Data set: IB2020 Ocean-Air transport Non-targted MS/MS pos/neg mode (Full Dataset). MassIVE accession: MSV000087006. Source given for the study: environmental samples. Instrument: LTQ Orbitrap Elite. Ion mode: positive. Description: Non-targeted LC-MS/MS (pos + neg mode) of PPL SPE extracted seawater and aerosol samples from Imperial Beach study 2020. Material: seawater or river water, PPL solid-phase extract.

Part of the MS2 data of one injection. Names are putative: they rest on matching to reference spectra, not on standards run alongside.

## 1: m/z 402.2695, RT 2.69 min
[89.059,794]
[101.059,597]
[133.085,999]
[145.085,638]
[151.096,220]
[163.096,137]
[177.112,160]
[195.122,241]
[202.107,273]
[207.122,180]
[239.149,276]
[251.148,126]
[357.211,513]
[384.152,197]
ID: Composition C17H40NO9+; not identified further.
Fragment ions: 89.059 C4H9O2+ | 101.059 C5H9O2+ | 133.085 C6H13O3+ | 145.085 C7H13O3+ | 151.096 C6H15O4+ | 163.096 C7H15O4+ | 177.112 C8H17O4+ | 195.122 C8H19O5+ | 202.107 C9H16NO4+ | 207.122 C9H19O5+ loss of C8H21NO4 | 239.149 C10H23O6+ loss of C7H17NO3 | 357.211 C15H33O9+ loss of C2H7N

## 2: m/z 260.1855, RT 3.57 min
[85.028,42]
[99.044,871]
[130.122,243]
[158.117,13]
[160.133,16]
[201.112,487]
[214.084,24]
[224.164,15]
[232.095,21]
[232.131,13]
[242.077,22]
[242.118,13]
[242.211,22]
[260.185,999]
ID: Composition C13H26NO4+; not identified further.
Fragment ions: 85.028 C4H5O2+ loss of C9H21NO2 | 99.044 C5H7O2+ loss of C8H19NO2 | 130.122 C7H16NO+ loss of C6H10O3 | 201.112 C10H17O4+ loss of C3H9N | 260.185 precursor

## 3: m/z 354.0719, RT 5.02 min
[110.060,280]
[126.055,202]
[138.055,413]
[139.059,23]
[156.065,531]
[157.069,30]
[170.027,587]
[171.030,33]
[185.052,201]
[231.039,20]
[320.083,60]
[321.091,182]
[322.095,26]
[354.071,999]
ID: Formula C15H13F2N3O3S, ion [M+H]+. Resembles 4'-O-Demethyl pantoprazole sulfide (COc1c(CSc2nc3ccc(OC(F)F)cc3[nH]2)[nH]ccc1=O) but not peak for peak; possibly an isomer.
Fragment ions: 110.060 C6H8NO+ | 126.055 C6H8NO2+ | 185.052 C8H7F2N2O+ loss of C7H7NO2S | 231.039 C9H9F2N2OS+ loss of C6H5NO2 | 320.083 C15H12F2N3O3+ loss of H2S | 321.091 C15H13F2N3O3+• | 354.071 precursor

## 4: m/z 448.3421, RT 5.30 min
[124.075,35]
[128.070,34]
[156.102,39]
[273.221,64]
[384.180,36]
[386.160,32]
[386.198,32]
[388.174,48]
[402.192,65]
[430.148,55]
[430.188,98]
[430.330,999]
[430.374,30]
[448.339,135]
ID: Composition C27H46NO4+; not identified further.
Fragment ions: 273.221 C19H29O+ loss of C8H17NO3 | 430.330 C27H44NO3+ loss of H2O | 448.339 precursor

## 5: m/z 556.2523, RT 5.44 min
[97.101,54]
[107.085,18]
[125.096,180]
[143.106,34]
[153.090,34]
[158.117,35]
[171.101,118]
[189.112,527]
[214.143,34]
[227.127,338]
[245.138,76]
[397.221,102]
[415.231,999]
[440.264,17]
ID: Composition C23H43NO12P+; not identified further. Class: Glycerophospholipids.
Fragment ions: 97.101 C7H13+ | 125.096 C8H13O+ | 171.101 C9H15O3+ | 189.112 C9H17O4+ | 227.127 C12H19O4+ | 245.138 C12H21O5+ | 397.221 C21H33O7+ loss of C2H10NO5P | 415.231 C21H35O8+ loss of C2H8NO4P

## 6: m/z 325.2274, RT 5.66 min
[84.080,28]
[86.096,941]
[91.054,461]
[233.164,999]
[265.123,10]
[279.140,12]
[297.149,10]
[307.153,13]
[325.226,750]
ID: Composition C21H29N2O+; not identified further.
Fragment ions: 86.096 C5H12N+ | 91.054 C7H7+ | 233.164 C14H21N2O+ loss of C7H8 | 325.226 precursor

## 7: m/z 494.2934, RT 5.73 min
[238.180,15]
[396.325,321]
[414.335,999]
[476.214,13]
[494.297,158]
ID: Composition C27H44NO5S+; not identified further.
Fragment ions: 396.325 C27H42NO+ loss of H2O4S | 414.335 C27H44NO2+ loss of SO3 | 494.297 precursor

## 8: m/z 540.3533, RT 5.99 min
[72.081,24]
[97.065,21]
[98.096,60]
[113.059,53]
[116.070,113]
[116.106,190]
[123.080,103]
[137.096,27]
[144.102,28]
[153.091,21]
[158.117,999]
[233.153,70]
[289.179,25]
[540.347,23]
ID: Composition C29H50NO8+; not identified further. Class: Organooxygen compounds.
Fragment ions: 98.096 C6H12N+ | 113.059 C6H9O2+ | 116.070 C5H10NO2+ | 116.106 C6H14NO+ | 123.080 C8H11O+ | 158.117 C8H16NO2+ | 233.153 C15H21O2+ | 540.347 precursor

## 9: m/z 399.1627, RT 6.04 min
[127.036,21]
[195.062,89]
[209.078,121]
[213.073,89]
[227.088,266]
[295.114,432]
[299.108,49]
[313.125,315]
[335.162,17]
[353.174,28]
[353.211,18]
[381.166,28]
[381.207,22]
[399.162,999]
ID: C17H28NaO9+; most likely C17H28O9 as [M+Na]+. No structure assigned.
Fragment ions: 127.036 C4H8NaO3+ | 195.062 C8H12NaO4+ | 209.078 C9H14NaO4+ loss of C8H14O5 | 213.073 C8H14NaO5+ loss of C9H14O4 | 227.088 C9H16NaO5+ loss of C8H12O4 | 295.114 C13H20NaO6+ loss of C4H8O3 | 299.108 C12H20NaO7+ loss of C5H8O2 | 313.125 C13H22NaO7+ loss of C4H6O2 | 399.162 precursor
Chance of each structure for C17H28O9 [M+Na]+: COC(=O)CC(C)OC(=O)CC(C)OC(=O)CC(C)OC(=O)CC(C)O (in silico) (0.20) | not listed (0.80)

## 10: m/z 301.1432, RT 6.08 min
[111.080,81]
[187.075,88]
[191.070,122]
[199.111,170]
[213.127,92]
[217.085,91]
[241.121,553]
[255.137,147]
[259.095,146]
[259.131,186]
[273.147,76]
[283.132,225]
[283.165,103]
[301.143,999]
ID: Composition C18H21O4+; not identified further.
Fragment ions: 111.080 C7H11O+ loss of C11H10O3 | 187.075 C12H11O2+ loss of C6H10O2 | 191.070 C11H11O3+ loss of C7H10O | 199.111 C14H15O+ loss of C4H6O3 | 213.127 C15H17O+ loss of C3H4O3 | 217.085 C13H13O3+ loss of C5H8O | 241.121 C16H17O2+ loss of C2H4O2 | 255.137 C17H19O2+ loss of CH2O2 | 259.095 C15H15O4+ loss of C3H6 | 259.131 C16H19O3+ loss of C2H2O | 273.147 C17H21O3+ loss of CO | 283.132 C18H19O3+ loss of H2O | 301.143 precursor

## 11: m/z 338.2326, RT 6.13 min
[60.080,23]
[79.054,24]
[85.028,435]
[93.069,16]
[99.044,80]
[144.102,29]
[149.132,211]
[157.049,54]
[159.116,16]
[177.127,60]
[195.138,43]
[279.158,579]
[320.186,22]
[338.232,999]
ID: Fragments are those of a acylcarnitine. Mass fits CAR 12:3, C19H31NO4, as [M+H]+. Double-bond position and branching are not determined.
Fragment ions: 79.054 C6H7+ | 85.028 C4H5O2+ | 99.044 C5H7O2+ | 144.102 C7H14NO2+ loss of C12H18O2 | 149.132 C11H17+ loss of C8H15NO4 | 157.049 C7H9O4+ loss of C12H23N | 177.127 C12H17O+ loss of C7H15NO3 | 195.138 C12H19O2+ loss of C7H13NO2 | 279.158 C16H23O4+ loss of C3H9N | 338.232 precursor

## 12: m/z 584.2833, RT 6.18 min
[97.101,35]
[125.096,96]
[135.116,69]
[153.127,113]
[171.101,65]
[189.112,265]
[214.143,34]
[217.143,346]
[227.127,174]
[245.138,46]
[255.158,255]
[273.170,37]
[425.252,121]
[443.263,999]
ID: Composition C25H47NO12P+; not identified further.
Fragment ions: 125.096 C8H13O+ | 135.116 C10H15+ | 153.127 C10H17O+ | 171.101 C9H15O3+ | 189.112 C9H17O4+ | 217.143 C11H21O4+ | 227.127 C12H19O4+ | 245.138 C12H21O5+ | 255.158 C14H23O4+ | 425.252 C23H37O7+ loss of C2H10NO5P | 443.263 C23H39O8+ loss of C2H8NO4P

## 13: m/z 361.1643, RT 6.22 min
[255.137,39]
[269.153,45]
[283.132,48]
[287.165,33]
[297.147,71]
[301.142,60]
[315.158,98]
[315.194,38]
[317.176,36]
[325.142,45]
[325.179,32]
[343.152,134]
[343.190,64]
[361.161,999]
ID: C20H25O6+; most likely C20H24O6 as [M+H]+. No structure assigned.
Fragment ions: 255.137 C17H19O2+ loss of C3H6O4 | 269.153 C18H21O2+ loss of C2H4O4 | 283.132 C18H19O3+ loss of C2H6O3 | 297.147 C19H21O3+ loss of CH2O2 + H2O | 301.142 C18H21O4+ loss of C2H4O2 | 315.158 C19H23O4+ loss of CH2O2 | 325.142 C20H21O4+ loss of 2 H2O | 343.152 C20H23O5+ loss of H2O | 361.161 precursor

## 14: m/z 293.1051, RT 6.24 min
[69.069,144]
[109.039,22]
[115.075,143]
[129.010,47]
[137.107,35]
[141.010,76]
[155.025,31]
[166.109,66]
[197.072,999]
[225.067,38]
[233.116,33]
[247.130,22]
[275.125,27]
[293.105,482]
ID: C15H17ClN2O2, seen as [M+H]+. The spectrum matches Climbazole, CC(C)(C)C(=O)C(Oc1ccc(Cl)cc1)n1ccnc1 (MSI level 2).
Fragment ions: 69.069 C5H9+ | 109.039 C5H5N2O+ loss of C10H13ClO | 115.075 C6H11O2+ loss of C9H7ClN2 | 129.010 C6H6ClO+ (piece *Oc1ccc(Cl)cc1) | 137.107 C8H13N2+ loss of C7H5ClO2 | 141.010 C7H6ClO+ loss of C8H12N2O | 155.025 C8H8ClO+ loss of C7H10N2O | 197.072 C11H14ClO+ loss of C4H4N2O | 225.067 C12H14ClO2+ (piece *C(Oc1ccc(Cl)cc1)C(=O)C(C)(C)C) | 293.105 precursor

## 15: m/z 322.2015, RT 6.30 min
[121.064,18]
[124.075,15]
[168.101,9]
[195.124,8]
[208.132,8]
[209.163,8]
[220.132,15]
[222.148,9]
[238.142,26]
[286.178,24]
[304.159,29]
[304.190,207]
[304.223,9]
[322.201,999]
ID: Composition C18H28NO4+; not identified further.
Fragment ions: 121.064 C8H9O+ | 124.075 C7H10NO+ loss of C11H18O3 | 168.101 C9H14NO2+ loss of C9H14O2 | 220.132 C13H18NO2+ loss of C5H10O2 | 222.148 C13H20NO2+ loss of C5H8O2 | 238.142 C13H20NO3+ loss of C5H8O | 286.178 C18H24NO2+ loss of 2 H2O | 304.190 C18H26NO3+ loss of H2O | 322.201 precursor

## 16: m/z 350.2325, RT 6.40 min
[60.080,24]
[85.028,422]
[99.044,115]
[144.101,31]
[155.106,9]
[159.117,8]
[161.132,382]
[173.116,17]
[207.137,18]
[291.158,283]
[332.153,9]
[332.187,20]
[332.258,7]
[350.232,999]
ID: Composition C20H32NO4+; not identified further.
Fragment ions: 60.080 C3H10N+ | 85.028 C4H5O2+ | 99.044 C5H7O2+ | 144.101 C7H14NO2+ | 161.132 C12H17+ loss of C8H15NO4 | 173.116 C9H17O3+ loss of C11H15NO | 207.137 C13H19O2+ loss of C7H13NO2 | 291.158 C17H23O4+ loss of C3H9N | 350.232 precursor

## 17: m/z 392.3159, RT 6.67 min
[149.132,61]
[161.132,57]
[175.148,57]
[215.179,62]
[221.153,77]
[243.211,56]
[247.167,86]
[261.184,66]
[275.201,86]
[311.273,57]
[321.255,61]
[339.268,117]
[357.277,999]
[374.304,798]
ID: C24H42NO3+; most likely C24H41NO3 as [M+H]+. No structure assigned.
Fragment ions: 149.132 C11H17+ | 161.132 C12H17+ | 175.148 C13H19+ | 215.179 C16H23+ loss of C8H19NO3 | 221.153 C14H21O2+ loss of C10H21NO | 247.167 C16H23O2+ loss of C8H19NO | 261.184 C17H25O2+ loss of C7H17NO | 311.273 C23H35+ loss of CH7NO3 | 321.255 C24H33+ loss of H9NO3 | 339.268 C24H35O+ loss of 2 H2O + NH3 | 357.277 C24H37O2+ loss of H2O + NH3 | 374.304 C24H40NO2+ loss of H2O
Chance of each structure for C24H41NO3 [M+H]+: CC(CCC(=O)O)C1CCC2C3C(O)CC4CC(N)CCC4(C)C3CCC12C (0.11) | CC(CCC(=O)O)C1CCC2C3CCC4CC(N)CCC4(C)C3CC(O)C12C (0.08) | not listed (0.81)

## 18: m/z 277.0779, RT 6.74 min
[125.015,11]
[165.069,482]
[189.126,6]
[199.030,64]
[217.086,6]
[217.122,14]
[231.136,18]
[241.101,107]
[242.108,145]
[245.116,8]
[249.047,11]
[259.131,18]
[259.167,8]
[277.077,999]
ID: Composition C19H14Cl+; not identified further. Class: Triphenyl compounds.
Fragment ions: 165.069 C13H9+ loss of C6H5Cl | 199.030 C13H8Cl+ loss of C6H6 | 241.101 C19H13+ loss of HCl | 242.108 C19H14+• | 277.077 precursor

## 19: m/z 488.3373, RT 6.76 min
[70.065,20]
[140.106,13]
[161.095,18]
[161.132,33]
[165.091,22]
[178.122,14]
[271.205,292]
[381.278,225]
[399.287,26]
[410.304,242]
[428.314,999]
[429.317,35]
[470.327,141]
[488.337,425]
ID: Composition C29H46NO5+; not identified further.
Fragment ions: 271.205 C19H27O+ | 381.278 C26H37O2+ loss of C3H9NO3 | 410.304 C27H40NO2+ loss of C2H6O3 | 428.314 C27H42NO3+ loss of C2H4O2 | 488.337 precursor

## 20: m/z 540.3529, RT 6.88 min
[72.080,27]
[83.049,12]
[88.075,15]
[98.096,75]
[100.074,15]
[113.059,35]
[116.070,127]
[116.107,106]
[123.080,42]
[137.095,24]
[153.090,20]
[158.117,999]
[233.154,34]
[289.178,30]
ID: Composition C29H50NO8+; not identified further.
Fragment ions: 98.096 C6H12N+ | 116.070 C5H10NO2+ | 116.107 C6H14NO+ | 123.080 C8H11O+ | 158.117 C8H16NO2+

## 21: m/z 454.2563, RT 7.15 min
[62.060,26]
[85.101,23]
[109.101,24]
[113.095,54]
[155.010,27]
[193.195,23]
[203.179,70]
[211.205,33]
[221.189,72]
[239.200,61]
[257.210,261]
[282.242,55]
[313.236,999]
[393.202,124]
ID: Composition C20H41NO8P+; not identified further.
Fragment ions: 113.095 C7H13O+ | 203.179 C15H23+ | 221.189 C15H25O+ | 239.200 C15H27O2+ | 257.210 C15H29O3+ loss of C5H12NO5P | 282.242 C17H32NO2+ loss of C3H9O6P | 313.236 C18H33O4+ loss of C2H8NO4P | 393.202 C18H34O7P+ loss of C2H7NO

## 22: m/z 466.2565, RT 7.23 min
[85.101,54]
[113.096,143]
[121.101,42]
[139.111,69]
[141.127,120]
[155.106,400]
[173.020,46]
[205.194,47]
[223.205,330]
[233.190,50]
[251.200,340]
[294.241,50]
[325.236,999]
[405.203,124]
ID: Composition C21H41NO8P+; not identified further.
Fragment ions: 85.101 C6H13+ | 113.096 C7H13O+ | 121.101 C9H13+ | 139.111 C9H15O+ | 141.127 C9H17O+ | 155.106 C9H15O2+ | 173.020 C3H10O6P+ | 205.194 C15H25+ | 223.205 C15H27O+ | 233.190 C16H25O+ | 251.200 C16H27O2+ | 294.241 C18H32NO2+ loss of C3H9O6P | 325.236 C19H33O4+ loss of C2H8NO4P | 405.203 C19H34O7P+ loss of C2H7NO

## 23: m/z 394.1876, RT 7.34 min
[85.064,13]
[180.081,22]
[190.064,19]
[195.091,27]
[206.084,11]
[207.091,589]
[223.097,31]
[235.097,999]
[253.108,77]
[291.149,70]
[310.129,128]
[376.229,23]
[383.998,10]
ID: C21H24N5O3+; most likely C21H23N5O3 as [M+H]+. No structure assigned.
Fragment ions: 207.091 C14H11N2+ loss of C7H13N3O3 | 235.097 C14H11N4+ loss of C7H13NO3 | 253.108 C14H13N4O+ loss of C7H11NO2 | 291.149 C19H19N2O+ loss of C2H5N3O2 | 310.129 C16H16N5O2+ loss of C5H8O
Chance of each structure for C21H23N5O3 [M+H]+: CCCCC(=O)N(CC(=O)O)Cc1ccc(-c2ccccc2-c2nn[nH]n2)cc1 (0.49) | CCCCC(=O)OCC(=O)NCc1ccc(-c2ccccc2-c2nn[nH]n2)cc1 (0.04) | not listed (0.47)

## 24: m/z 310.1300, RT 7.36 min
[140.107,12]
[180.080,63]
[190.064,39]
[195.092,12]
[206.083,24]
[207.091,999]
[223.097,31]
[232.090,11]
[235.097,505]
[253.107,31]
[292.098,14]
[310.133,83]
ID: C16H16N5O2+; most likely C16H15N5O2 as [M+H]+. No structure assigned.
Fragment ions: 180.080 C13H10N+ loss of C3H6N4O2 | 207.091 C14H11N2+ loss of C2H5N3O2 | 235.097 C14H11N4+ loss of C2H5NO2
Chance of each structure for C16H15N5O2 [M+H]+: O=C(CO)NCc1ccc(-c2ccccc2-c2nn[nH]n2)cc1 (0.20) | not listed (0.80)

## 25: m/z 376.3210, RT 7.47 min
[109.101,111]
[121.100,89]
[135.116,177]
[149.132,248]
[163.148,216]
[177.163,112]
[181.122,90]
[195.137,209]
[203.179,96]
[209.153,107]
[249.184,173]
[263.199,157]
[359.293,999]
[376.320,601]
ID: Composition C24H42NO2+; not identified further.
Fragment ions: 109.101 C8H13+ | 121.100 C9H13+ | 135.116 C10H15+ | 149.132 C11H17+ | 163.148 C12H19+ | 177.163 C13H21+ loss of C11H21NO2 | 181.122 C11H17O2+ loss of C13H25N | 195.137 C12H19O2+ loss of C12H23N | 203.179 C15H23+ loss of C9H19NO2 | 209.153 C13H21O2+ loss of C11H21N | 249.184 C16H25O2+ loss of C8H17N | 263.199 C17H27O2+ loss of C7H15N | 359.293 C24H39O2+ loss of NH3 | 376.320 precursor

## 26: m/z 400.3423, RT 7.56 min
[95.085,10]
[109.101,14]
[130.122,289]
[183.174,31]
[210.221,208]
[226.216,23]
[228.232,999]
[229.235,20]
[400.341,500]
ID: Composition C23H46NO4+; not identified further.
Fragment ions: 130.122 C7H16NO+ | 210.221 C14H28N+ loss of C9H18O4 | 228.232 C14H30NO+ loss of C9H16O3 | 400.341 precursor

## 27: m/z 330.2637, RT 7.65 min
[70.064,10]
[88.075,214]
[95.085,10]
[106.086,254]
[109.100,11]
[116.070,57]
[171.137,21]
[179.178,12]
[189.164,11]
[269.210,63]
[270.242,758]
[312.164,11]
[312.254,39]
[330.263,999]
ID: C18H36NO4+; most likely C18H35NO4 as [M+H]+. No structure assigned.
Fragment ions: 88.075 C4H10NO+ | 106.086 C4H12NO2+ | 116.070 C5H10NO2+ | 269.210 C16H29O3+ loss of C2H7NO | 270.242 C16H32NO2+ loss of C2H4O2 | 330.263 precursor
Chance of each structure for C18H35NO4 [M+H]+: CCCCCCCCCCCCNC(C(=O)O)C(C)OC(C)=O (0.30) | 3-[2-carboxyethyl(dodecyl)amino]propanoic acid, CCCCCCCCCCCCN(CCC(=O)O)CCC(=O)O (0.13) | not listed (0.57)

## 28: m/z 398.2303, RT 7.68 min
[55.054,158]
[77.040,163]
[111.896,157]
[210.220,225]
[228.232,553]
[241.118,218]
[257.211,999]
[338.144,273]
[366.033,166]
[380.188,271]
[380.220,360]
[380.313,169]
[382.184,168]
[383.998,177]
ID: [M+H]+ of LPE 12:0, C17H36NO7P (rule-based lipid annotation).
Fragment ions: 55.054 C4H7+ | 210.220 C14H28N+ loss of C3H9O7P | 228.232 C14H30NO+ loss of C3H7O6P | 257.211 C15H29O3+ loss of C2H8NO4P

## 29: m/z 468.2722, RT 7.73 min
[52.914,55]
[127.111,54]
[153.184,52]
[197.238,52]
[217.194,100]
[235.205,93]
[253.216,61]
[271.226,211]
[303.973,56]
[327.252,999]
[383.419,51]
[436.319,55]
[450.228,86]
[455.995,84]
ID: Composition C21H43NO8P+; not identified further.
Fragment ions: 127.111 C8H15O+ | 217.194 C16H25+ | 235.205 C16H27O+ | 253.216 C16H29O2+ | 271.226 C16H31O3+ loss of C5H12NO5P | 327.252 C19H35O4+ loss of C2H8NO4P

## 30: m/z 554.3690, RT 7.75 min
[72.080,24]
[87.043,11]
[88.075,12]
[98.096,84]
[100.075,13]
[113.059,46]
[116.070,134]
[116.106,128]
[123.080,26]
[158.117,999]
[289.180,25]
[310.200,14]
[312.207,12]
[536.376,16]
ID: Composition C30H52NO8+; not identified further.
Fragment ions: 98.096 C6H12N+ | 113.059 C6H9O2+ | 116.070 C5H10NO2+ | 116.106 C6H14NO+ | 158.117 C8H16NO2+
